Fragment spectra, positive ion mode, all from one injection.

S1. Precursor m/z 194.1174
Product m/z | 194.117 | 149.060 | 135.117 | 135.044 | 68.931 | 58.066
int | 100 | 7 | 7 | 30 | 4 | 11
Composition C11H16NO2+; not identified further. Confidence 1.00. Eluted at 13.2 min.
Candidates for C11H16NO2 [M]+, with the chance of each: 0.30 (4-carboxyphenyl)methyl-trimethylazanium, C[N+](C)(C)Cc1ccc(C(=O)O)cc1 | 0.70 not listed
Annotated peaks: 194.117: precursor | 149.060: C9H9O2+ | 135.117: C10H15+ | 135.044: C8H7O2+ | 58.066: C3H8N+

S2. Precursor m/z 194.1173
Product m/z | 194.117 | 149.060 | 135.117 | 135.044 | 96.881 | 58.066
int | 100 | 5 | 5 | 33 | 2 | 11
Composition C11H16NO2+; not identified further. Confidence 1.00. Eluted at 13.3 min.
Candidates for C11H16NO2 [M]+, with the chance of each: 0.30 (4-carboxyphenyl)methyl-trimethylazanium, C[N+](C)(C)Cc1ccc(C(=O)O)cc1 | 0.70 not listed
Annotated peaks: 194.117: precursor | 149.060: C9H9O2+ | 135.117: C10H15+ | 135.044: C8H7O2+ | 58.066: C3H8N+

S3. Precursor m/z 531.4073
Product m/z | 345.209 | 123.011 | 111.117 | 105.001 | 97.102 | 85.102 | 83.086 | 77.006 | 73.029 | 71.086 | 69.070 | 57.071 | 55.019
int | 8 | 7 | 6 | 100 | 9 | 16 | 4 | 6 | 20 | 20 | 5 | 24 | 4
C30H58O5S, [M+H]+: CCCCCCCCCCCCOC(=O)CCSCCC(=O)OCCCCCCC(O)CCCCC or an isomer (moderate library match). Branching and double-bond position are not determined by this spectrum. (Organic acids and derivatives / Carboxylic acids and derivatives). Eluted at 13.4 min.
Annotated peaks: 345.209: C18H33O4S+ | 123.011: C3H7O3S+ | 111.117: C8H15+ | 105.001: C3H5O2S+ | 97.102: C7H13+ | 85.102: C6H13+ | 83.086: C6H11+ | 77.006: C2H5OS+ | 73.029: C3H5O2+ | 71.086: C5H11+

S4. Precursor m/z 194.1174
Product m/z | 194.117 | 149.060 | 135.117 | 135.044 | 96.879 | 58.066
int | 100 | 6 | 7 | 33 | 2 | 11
Composition C11H16NO2+; not identified further. Confidence 1.00. Eluted at 13.4 min.
Candidates for C11H16NO2 [M]+, with the chance of each: 0.30 (4-carboxyphenyl)methyl-trimethylazanium, C[N+](C)(C)Cc1ccc(C(=O)O)cc1 | 0.70 not listed
Annotated peaks: 194.117: precursor | 149.060: C9H9O2+ | 135.117: C10H15+ | 135.044: C8H7O2+ | 58.066: C3H8N+

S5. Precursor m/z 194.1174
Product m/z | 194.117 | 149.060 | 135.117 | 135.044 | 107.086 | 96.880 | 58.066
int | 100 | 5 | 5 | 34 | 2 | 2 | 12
Composition C11H16NO2+; not identified further. Confidence 1.00. Eluted at 13.6 min.
Candidates for C11H16NO2 [M]+, with the chance of each: 0.30 (4-carboxyphenyl)methyl-trimethylazanium, C[N+](C)(C)Cc1ccc(C(=O)O)cc1 | 0.70 not listed
Annotated peaks: 194.117: precursor | 149.060: C9H9O2+ | 135.117: C10H15+ | 135.044: C8H7O2+ | 107.086: C8H11+ | 58.066: C3H8N+

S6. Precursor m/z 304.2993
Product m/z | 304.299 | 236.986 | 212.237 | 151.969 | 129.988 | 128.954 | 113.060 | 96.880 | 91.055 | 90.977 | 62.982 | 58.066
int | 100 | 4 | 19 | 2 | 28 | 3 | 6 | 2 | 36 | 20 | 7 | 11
Composition C21H38N+; not identified further. Class: Benzene and substituted derivatives. Confidence 0.99. Eluted at 13.7 min.
Annotated peaks: 304.299: precursor | 212.237: C14H30N+ | 91.055: C7H7+ | 58.066: C3H8N+

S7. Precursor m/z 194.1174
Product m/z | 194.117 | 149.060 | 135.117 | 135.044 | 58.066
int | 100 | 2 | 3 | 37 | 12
Ion C11H16NO2+, likely [M+H]+ of C11H15NO2; structure open. Confidence 0.95. Eluted at 13.8 min.
Candidates for C11H15NO2 [M+H]+, with the chance of each: 0.11 1,3-Benzodioxolylbutanamine, CCC(N)Cc1ccc2c(c1)OCO2 | 0.89 not listed
Annotated peaks: 194.117: precursor | 149.060: C9H9O2+ | 135.117: C10H15+ | 135.044: C8H7O2+ | 58.066: C3H8N+

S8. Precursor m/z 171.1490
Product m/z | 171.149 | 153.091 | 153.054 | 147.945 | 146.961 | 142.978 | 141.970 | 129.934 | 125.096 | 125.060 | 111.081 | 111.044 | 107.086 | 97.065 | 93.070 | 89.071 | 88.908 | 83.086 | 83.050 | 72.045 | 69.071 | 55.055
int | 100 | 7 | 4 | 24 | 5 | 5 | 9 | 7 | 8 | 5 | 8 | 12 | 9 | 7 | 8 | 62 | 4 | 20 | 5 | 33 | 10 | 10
Ion C9H19N2O+, likely [M+H]+ of C9H18N2O; structure open. Confidence 0.92. Eluted at 15.1 min.
Annotated peaks: 171.149: precursor | 125.096: C8H13O+ | 111.081: C7H11O+ | 107.086: C8H11+ | 97.065: C6H9O+ | 93.070: C7H9+ | 89.071: C3H9N2O+ | 83.086: C6H11+ | 83.050: C5H7O+ | 72.045: C3H6NO+ | 69.071: C5H9+ | 55.055: C4H7+

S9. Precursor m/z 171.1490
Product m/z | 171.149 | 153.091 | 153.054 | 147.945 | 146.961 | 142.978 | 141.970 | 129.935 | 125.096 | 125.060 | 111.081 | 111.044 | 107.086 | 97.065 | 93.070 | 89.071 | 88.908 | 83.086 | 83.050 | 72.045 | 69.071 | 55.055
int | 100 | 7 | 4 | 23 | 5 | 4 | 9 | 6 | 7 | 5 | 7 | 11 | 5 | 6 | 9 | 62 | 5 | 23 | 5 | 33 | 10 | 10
Ion C9H19N2O+, likely [M+H]+ of C9H18N2O; structure open. Confidence 0.92. Eluted at 15.2 min.
Annotated peaks: 171.149: precursor | 125.096: C8H13O+ | 111.081: C7H11O+ | 107.086: C8H11+ | 97.065: C6H9O+ | 93.070: C7H9+ | 89.071: C3H9N2O+ | 83.086: C6H11+ | 83.050: C5H7O+ | 72.045: C3H6NO+ | 69.071: C5H9+ | 55.055: C4H7+

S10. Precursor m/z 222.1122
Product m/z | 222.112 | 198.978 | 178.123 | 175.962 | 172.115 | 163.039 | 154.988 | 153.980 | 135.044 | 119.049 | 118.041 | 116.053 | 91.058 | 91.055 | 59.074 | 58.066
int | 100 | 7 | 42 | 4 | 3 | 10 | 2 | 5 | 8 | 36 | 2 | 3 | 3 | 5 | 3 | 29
Composition C12H16NO3+; not identified further. Confidence 1.00. Eluted at 15.2 min.
Candidates for C12H16NO3 [M]+, with the chance of each: 0.09 C[N+](C)(C)CC(=O)c1ccc(C(=O)O)cc1 (in silico) | 0.07 C[N+](C)(C)C(C(=O)O)C(=O)c1ccccc1 (in silico) | 0.84 not listed
Annotated peaks: 222.112: precursor | 178.123: C11H16NO+ | 163.039: C9H7O3+ | 135.044: C8H7O2+ | 119.049: C8H7O+ | 91.055: C7H7+ | 58.066: C3H8N+

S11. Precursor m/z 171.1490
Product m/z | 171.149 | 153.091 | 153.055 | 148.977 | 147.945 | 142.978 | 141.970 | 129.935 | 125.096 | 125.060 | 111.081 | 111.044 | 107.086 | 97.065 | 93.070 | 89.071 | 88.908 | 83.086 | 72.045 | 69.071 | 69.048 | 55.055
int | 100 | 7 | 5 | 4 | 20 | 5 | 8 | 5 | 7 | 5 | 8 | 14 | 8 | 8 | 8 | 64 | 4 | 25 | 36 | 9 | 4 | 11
Ion C9H19N2O+, likely [M+H]+ of C9H18N2O; structure open. Confidence 0.92. Eluted at 15.3 min.
Annotated peaks: 171.149: precursor | 125.096: C8H13O+ | 111.081: C7H11O+ | 107.086: C8H11+ | 97.065: C6H9O+ | 93.070: C7H9+ | 89.071: C3H9N2O+ | 83.086: C6H11+ | 72.045: C3H6NO+ | 69.071: C5H9+ | 55.055: C4H7+

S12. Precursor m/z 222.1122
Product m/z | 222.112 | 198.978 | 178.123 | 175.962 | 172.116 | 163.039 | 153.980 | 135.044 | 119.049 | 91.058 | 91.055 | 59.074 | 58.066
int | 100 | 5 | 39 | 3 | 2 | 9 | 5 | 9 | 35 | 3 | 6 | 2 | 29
Composition C12H16NO3+; not identified further. Confidence 1.00. Eluted at 15.3 min.
Candidates for C12H16NO3 [M]+, with the chance of each: 0.09 C[N+](C)(C)CC(=O)c1ccc(C(=O)O)cc1 (in silico) | 0.07 C[N+](C)(C)C(C(=O)O)C(=O)c1ccccc1 (in silico) | 0.84 not listed
Annotated peaks: 222.112: precursor | 178.123: C11H16NO+ | 163.039: C9H7O3+ | 135.044: C8H7O2+ | 119.049: C8H7O+ | 91.055: C7H7+ | 58.066: C3H8N+

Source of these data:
Source given for the study: environmental samples
Method: laboratory 9
Material: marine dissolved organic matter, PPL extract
Extract: PPL solid-phase extraction
Project: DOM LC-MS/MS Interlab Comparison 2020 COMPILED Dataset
